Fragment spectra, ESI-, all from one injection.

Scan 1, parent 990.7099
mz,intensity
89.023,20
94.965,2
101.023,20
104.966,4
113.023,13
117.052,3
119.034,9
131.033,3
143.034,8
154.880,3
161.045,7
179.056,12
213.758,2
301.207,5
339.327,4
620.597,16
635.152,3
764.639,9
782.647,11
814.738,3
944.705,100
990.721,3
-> The ion is C53H100NO15-. Confidence 0.97. Retention 12.0 min. CE 25.
Peaks: 113.023: C5H5O3- | 143.034: C6H7O4- | 161.045: C6H9O5- | 179.056: C6H11O6- | 339.327: C22H43O2- | 620.597: C40H78NO3- | 764.639: C46H86NO7- | 944.705: C52H98NO13- (loss of CH2O2)

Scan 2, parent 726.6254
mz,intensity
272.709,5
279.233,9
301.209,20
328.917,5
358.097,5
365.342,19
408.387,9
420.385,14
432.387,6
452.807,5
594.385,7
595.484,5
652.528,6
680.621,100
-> The ion is C43H84NO7-. Class: Sphingolipids. Confidence 1.00. Retention 12.0 min. CE 25.
Peaks: 279.233: C18H31O2- | 365.342: C24H45O2- | 420.385: C27H50NO2- | 680.621: C42H82NO5- (loss of CH2O2)

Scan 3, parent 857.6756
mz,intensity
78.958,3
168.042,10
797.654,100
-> Lipid SM 42:2;O2 (C47H93N2O6P, [M+HCOO]-); chains and positions are not fixed. Confidence 1.00. Retention 12.0 min. CE 25.
Peaks: 168.042: C4H11NO4P- | 797.654: C46H90N2O6P- (loss of C2H4O2)

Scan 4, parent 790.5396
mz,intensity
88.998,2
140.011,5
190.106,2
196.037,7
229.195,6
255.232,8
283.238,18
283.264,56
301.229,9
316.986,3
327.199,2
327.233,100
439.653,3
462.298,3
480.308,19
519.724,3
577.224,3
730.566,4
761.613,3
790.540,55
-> Head-group and chain ions give phosphatidylethanolamine: PE 18:0_22:6, C45H78NO8P, [M-H]-. Retention 12.1 min. CE 25.
Peaks: 140.011: C2H7NO4P- | 229.195: C17H25- | 255.232: C16H31O2- | 283.264: C18H35O2- | 327.233: C22H31O2- | 480.308: C23H47NO7P- | 790.540: C45H77NO8P- (precursor)

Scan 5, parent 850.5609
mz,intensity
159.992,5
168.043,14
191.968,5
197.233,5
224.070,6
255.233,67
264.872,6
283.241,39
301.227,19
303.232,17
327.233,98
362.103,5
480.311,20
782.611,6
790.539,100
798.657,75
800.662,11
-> phosphatidylcholine; PC 16:0_22:6; C46H80NO8P; [M+HCOO]-. Retention 12.1 min. CE 25.
Peaks: 168.043: C4H11NO4P- | 224.070: C7H15NO5P- | 255.233: C16H31O2- | 303.232: C20H31O2- | 327.233: C22H31O2- | 362.103: C21H16NO5- | 790.539: C45H77NO8P- (loss of C2H4O2)

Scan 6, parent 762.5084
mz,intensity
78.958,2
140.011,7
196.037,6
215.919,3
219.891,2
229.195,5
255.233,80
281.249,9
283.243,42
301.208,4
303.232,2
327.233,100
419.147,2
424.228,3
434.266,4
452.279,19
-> Level 3: PE 16:0_22:6 | C43H74NO8P | [M-H]-. Retention 12.1 min. CE 25.
Peaks: 140.011: C2H7NO4P- | 196.037: C5H11NO5P- | 229.195: C17H25- | 255.233: C16H31O2- | 281.249: C18H33O2- | 283.243: C21H31- | 327.233: C22H31O2-

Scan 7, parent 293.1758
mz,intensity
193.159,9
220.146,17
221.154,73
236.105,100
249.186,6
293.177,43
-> The ion is C17H25O4-. Confidence 1.00. Retention 12.1 min. CE 25.
Peaks: 193.159: C13H21O- | 220.146: C14H20O2-• | 221.154: C14H21O2- (loss of C3H4O2) | 236.105: C13H16O4-• | 249.186: C16H25O2- (loss of CO2) | 293.177: C17H25O4- (precursor)

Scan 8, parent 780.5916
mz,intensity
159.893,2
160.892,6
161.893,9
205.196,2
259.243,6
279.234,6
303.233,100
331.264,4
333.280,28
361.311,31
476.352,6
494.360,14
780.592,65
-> Ion C45H83NO7P-, likely [M-H]- of C45H84NO7P; structure open. Class: Glycerophospholipids. Confidence 0.99. Retention 12.1 min. CE 25.
Peaks: 259.243: C19H31- | 279.234: C18H31O2- | 303.233: C20H31O2- | 333.280: C22H37O2- | 361.311: C24H41O2- | 476.352: C25H51NO5P- | 494.360: C25H53NO6P- | 780.592: C45H83NO7P- (precursor)

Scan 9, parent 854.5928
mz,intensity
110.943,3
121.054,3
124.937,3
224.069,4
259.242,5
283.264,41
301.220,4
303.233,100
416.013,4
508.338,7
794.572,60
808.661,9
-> phosphatidylcholine; PC 18:0_20:4; C46H84NO8P; [M+HCOO]-. Double-bond positions are not determined. Retention 12.1 min. CE 25.
Peaks: 259.242: C19H31- | 283.264: C18H35O2- | 303.233: C20H31O2- | 794.572: C45H81NO8P- (loss of C2H4O2)

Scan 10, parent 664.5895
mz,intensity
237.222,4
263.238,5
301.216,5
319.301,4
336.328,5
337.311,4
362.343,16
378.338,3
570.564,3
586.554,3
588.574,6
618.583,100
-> The ion is C41H78NO5-. Confidence 1.00. Retention 12.1 min. CE 25.
Peaks: 237.222: C16H29O- | 263.238: C18H31O- | 301.216: C20H29O2- | 337.311: C22H41O2- | 362.343: C24H44NO- | 618.583: C40H76NO3- (loss of CH2O2)

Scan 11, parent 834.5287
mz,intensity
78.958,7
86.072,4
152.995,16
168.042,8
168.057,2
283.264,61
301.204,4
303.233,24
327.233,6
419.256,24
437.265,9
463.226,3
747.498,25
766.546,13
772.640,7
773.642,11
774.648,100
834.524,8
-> Fragments are those of a phosphatidylserine. Mass fits PS 18:0_22:6, C46H78NO10P, as [M-H]-. Retention 12.2 min. CE 25.
Peaks: 152.995: C3H6O5P- | 168.042: C4H11NO4P- | 283.264: C18H35O2- | 303.233: C20H31O2- | 327.233: C22H31O2- | 419.256: C21H40O6P- | 747.498: C43H72O8P- (loss of C3H5NO2) | 834.524: C46H77NO10P- (precursor)

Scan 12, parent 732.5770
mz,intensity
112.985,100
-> The ion is C42H79NNaO7-. This ion alone may not settle the call. Confidence 0.96. Retention 12.2 min. CE 25.
Peaks: 112.985: C2H2NaO4-

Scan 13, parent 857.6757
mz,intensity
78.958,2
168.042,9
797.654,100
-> Lipid SM 42:2;O2 (C47H93N2O6P, [M+HCOO]-); chains and positions are not fixed. Confidence 1.00. Retention 12.2 min. CE 25.
Peaks: 168.042: C4H11NO4P- | 797.654: C46H90N2O6P- (loss of C2H4O2)

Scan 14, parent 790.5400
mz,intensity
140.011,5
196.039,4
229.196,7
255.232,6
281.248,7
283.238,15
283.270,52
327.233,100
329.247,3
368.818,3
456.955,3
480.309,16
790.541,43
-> Ion C45H77NO8P-, likely [M-H]- of C45H78NO8P; structure open. Confidence 0.99. Retention 12.2 min. CE 25.
Peaks: 140.011: C2H7NO4P- | 229.196: C17H25- | 255.232: C16H31O2- | 281.248: C18H33O2- | 327.233: C22H31O2- | 480.309: C23H47NO7P- | 790.541: C45H77NO8P- (precursor)

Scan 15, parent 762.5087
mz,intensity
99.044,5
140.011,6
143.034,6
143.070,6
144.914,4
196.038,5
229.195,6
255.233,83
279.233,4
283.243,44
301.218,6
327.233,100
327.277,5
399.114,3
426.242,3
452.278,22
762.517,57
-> Fragments are those of a phosphatidylethanolamine. Mass fits PE 16:0_22:6, C43H74NO8P, as [M-H]-. Retention 12.2 min. CE 25.
Peaks: 143.034: C6H7O4- | 143.070: C7H11O3- | 196.038: C5H11NO5P- | 229.195: C17H25- | 255.233: C16H31O2- | 279.233: C18H31O2- | 283.243: C21H31- | 327.233: C22H31O2- | 452.278: C21H43NO7P-

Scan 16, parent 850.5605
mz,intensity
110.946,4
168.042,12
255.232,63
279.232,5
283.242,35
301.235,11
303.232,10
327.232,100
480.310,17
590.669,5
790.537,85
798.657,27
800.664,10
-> Lipid: PC 16:0_22:6 (C46H80NO8P, [M+HCOO]-). Retention 12.2 min. CE 25.
Peaks: 168.042: C8H8O4-• | 255.232: C16H31O2- | 303.232: C20H31O2- | 327.232: C22H31O2- | 790.537: C45H77NO8P- (loss of C2H4O2)

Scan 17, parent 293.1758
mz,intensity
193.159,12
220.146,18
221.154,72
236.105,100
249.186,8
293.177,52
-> The ion is C17H25O4-. Confidence 1.00. Retention 12.2 min. CE 25.
Peaks: 193.159: C13H21O- | 220.146: C14H20O2-• | 221.154: C14H21O2- (loss of C3H4O2) | 236.105: C13H16O4-• | 249.186: C16H25O2- (loss of CO2) | 293.177: C17H25O4- (precursor)

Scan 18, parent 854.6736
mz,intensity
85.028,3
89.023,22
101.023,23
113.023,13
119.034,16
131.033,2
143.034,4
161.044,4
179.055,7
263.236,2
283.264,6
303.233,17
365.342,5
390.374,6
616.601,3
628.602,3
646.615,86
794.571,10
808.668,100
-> The ion is C49H92NO10-. Confidence 1.00. Retention 12.2 min. CE 25.
Peaks: 101.023: C4H5O3- | 113.023: C5H5O3- | 119.034: C4H7O4- | 161.044: C6H9O5- | 179.055: C6H11O6- | 283.264: C18H35O2- | 303.233: C20H31O2- | 365.342: C24H45O2- | 390.374: C26H48NO- | 646.615: C42H80NO3- | 808.668: C48H90NO8- (loss of CH2O2)

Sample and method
Source: Mus musculus
Instrument: Thermo Q Exactive Plus Orbitrap
Study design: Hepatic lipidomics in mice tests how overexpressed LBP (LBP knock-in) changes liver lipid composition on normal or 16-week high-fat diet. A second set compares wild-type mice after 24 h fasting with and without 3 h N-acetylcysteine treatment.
Method: negative mode, reversed phase C18
Material: liver
Genotype: wild type
Treatment: 24 h fasting, no NAC
Sample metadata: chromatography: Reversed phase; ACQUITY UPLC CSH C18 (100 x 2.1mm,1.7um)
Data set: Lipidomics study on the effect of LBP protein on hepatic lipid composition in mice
